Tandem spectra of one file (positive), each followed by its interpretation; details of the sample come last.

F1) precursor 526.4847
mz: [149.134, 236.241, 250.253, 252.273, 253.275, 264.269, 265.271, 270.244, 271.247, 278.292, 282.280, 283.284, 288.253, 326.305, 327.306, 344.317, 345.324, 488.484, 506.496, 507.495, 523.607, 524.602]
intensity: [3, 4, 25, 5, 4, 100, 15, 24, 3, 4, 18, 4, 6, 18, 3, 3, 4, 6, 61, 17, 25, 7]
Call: Ion formula C32H64NO4+; adduct and structure open. (p = 0.99). Retention time: 9.6 min.
Peaks:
326.305: C20H40NO2+
288.253: C16H34NO3+
282.280: C18H36NO+
264.269: C18H34N+
250.253: C17H32N+

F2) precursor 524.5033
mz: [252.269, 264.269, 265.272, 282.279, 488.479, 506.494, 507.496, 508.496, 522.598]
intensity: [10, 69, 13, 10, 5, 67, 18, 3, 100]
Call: Head-group and chain ions give ceramide: Cer 18:1;O2/15:0, C33H65NO3, [M+H]+. Double-bond positions are not determined. Retention time: 9.5 min.
Peaks:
506.494: C33H64NO2+ (H2O lost)
282.279: C18H36NO+
264.269: C18H34N+
252.269: C17H34N+

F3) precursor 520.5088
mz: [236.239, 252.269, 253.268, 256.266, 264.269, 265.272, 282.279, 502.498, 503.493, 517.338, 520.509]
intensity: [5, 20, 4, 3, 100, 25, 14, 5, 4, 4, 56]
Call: Ion formula C34H66NO2+; adduct and structure open. (p = 1.00). Retention time: 9.9 min.
Peaks:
520.509: C34H66NO2+ precursor
502.498: C34H64NO+ (H2O lost)
282.279: C18H36NO+
264.269: C18H34N+
252.269: C17H34N+

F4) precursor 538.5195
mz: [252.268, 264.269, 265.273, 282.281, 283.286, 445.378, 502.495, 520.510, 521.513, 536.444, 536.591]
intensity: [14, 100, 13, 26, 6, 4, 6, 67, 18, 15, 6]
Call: [M+H]+ of Cer 18:1;O2/16:0, C34H67NO3 (rule-based lipid annotation). Retention time: 9.9 min.
Peaks:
520.510: C34H66NO2+ (H2O lost)
264.269: C18H34N+
252.268: C17H34N+

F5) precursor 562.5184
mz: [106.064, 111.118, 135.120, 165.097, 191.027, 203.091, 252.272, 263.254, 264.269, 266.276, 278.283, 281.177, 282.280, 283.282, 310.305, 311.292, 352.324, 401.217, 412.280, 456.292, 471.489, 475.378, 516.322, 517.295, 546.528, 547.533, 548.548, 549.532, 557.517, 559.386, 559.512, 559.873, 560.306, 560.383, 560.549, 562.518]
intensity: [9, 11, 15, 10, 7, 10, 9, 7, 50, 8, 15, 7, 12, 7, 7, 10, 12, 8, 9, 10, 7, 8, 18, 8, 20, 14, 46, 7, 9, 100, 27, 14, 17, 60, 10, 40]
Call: Cer 18:1;O2/18:2, C36H67NO3, [M+H]+; ceramide by its class-specific fragments. Double-bond positions are not determined. Retention time: 10.1 min.
Peaks:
562.518: C36H68NO3+ precursor
282.280: C18H36NO+
264.269: C18H34N+
111.118: C8H15+

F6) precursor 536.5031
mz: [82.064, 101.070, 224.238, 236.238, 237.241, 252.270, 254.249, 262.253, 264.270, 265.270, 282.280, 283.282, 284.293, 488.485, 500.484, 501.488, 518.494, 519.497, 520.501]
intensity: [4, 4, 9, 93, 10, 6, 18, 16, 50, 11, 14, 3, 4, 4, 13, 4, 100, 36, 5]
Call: Fragments are those of a ceramide. Mass fits Cer 34:2;O2, C34H65NO3, as [M+H]+. Retention time: 9.4 min.
Peaks:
518.494: C34H64NO2+ (H2O lost)
500.484: C34H62NO+ (2 H2O lost)
282.280: C18H36NO+
264.270: C18H34N+
262.253: C18H32N+
236.238: C16H30N+
224.238: C15H30N+

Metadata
Source: Homo sapiens
Instrument: maXis
Study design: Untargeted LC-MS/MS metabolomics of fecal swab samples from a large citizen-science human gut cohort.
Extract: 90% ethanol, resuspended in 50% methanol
Material: feces
Study: AmericanGut3K dataset
Accession: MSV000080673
